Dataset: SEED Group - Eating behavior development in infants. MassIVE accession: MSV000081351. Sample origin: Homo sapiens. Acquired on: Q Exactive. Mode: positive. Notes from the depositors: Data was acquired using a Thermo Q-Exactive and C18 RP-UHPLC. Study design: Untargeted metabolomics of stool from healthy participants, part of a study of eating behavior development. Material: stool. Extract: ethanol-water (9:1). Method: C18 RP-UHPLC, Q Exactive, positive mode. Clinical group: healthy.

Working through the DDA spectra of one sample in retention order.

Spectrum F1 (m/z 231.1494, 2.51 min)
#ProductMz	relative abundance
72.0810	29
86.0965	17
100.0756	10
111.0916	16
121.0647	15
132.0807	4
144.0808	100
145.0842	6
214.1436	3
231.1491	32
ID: Likely formula C14H18N2O ([M+H]+, ion C14H19N2O+). Confidence 0.97.
Annotated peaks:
- m/z 72.0810 C4H10N+
- m/z 86.0965 C5H12N+
- m/z 100.0756 C5H10NO+
- m/z 111.0916 C6H11N2+
- m/z 121.0647 C8H9O+
- m/z 132.0807 C9H10N+ loss of C5H9NO
- m/z 144.0808 C10H10N+ loss of C4H9NO
- m/z 231.1491 precursor

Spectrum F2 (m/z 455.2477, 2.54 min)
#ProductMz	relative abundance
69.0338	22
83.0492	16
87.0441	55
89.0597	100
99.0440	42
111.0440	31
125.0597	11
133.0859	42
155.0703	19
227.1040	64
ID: The ion is C20H39O11+. Confidence 0.94.
Annotated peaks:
- m/z 69.0338 C4H5O+
- m/z 83.0492 C5H7O+
- m/z 87.0441 C4H7O2+
- m/z 89.0597 C4H9O2+
- m/z 99.0440 C5H7O2+
- m/z 111.0440 C6H7O2+
- m/z 125.0597 C7H9O2+
- m/z 155.0703 C8H11O3+

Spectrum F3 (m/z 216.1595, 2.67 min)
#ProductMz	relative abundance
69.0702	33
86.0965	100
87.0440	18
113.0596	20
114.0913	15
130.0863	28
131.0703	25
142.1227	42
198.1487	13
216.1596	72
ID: Likely formula C11H21NO3 ([M+H]+, ion C11H22NO3+). Confidence 0.84.
Annotated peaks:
- m/z 69.0702 C5H9+
- m/z 86.0965 C5H12N+
- m/z 87.0440 C4H7O2+
- m/z 113.0596 C6H9O2+
- m/z 114.0913 C6H12NO+
- m/z 130.0863 C6H12NO2+ loss of C5H10O
- m/z 131.0703 C6H11O3+ loss of C5H11N
- m/z 142.1227 C8H16NO+ loss of C3H6O2
- m/z 198.1487 C11H20NO2+ loss of H2O
- m/z 216.1596 precursor

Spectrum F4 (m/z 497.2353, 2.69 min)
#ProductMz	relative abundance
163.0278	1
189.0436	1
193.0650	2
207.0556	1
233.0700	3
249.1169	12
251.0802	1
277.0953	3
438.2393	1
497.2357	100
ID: No confident match or formula.

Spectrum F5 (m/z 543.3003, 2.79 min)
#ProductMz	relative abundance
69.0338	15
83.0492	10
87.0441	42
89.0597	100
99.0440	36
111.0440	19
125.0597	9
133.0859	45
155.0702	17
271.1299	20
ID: The ion is C24H47O13+. Confidence 0.97.
Annotated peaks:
- m/z 69.0338 C4H5O+
- m/z 83.0492 C5H7O+
- m/z 87.0441 C4H7O2+
- m/z 89.0597 C4H9O2+
- m/z 99.0440 C5H7O2+
- m/z 111.0440 C6H7O2+
- m/z 125.0597 C7H9O2+
- m/z 155.0702 C8H11O3+

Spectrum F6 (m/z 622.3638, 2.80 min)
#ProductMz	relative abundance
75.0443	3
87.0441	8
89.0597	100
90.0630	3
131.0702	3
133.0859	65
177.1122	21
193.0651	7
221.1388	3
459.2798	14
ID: Likely formula C26H52O15 ([M+NH4]+, ion C26H56NO15+). Confidence 0.83.
Chance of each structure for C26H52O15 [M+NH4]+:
- CC1OC(OCCOCCOCCOCCOCCOCCOCCOCCOCCOCCO)C(O)C(O)C1O (in silico): 0.08
- O=C(CO)OCCOCCOCCOCCOCCOCCOCCOCCOCCOCCOCCOCCO: 0.04
- O=C(CCOCCOCCOCCOCCOCCOCCOCCOCCOCCOCCO)OCC(O)CO (in silico): 0.03
- none of these: 0.85
Annotated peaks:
- m/z 87.0441 C4H7O2+
- m/z 89.0597 C4H9O2+
- m/z 177.1122 C8H17O4+
- m/z 193.0651 C14H9O+
- m/z 459.2798 C20H43O11+

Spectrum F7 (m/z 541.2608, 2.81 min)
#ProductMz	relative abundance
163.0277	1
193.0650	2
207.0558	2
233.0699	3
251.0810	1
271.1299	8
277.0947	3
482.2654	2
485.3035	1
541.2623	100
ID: Not annotated.

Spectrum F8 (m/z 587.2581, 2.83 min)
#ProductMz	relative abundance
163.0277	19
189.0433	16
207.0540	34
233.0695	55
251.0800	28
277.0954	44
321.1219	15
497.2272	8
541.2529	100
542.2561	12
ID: Not annotated.
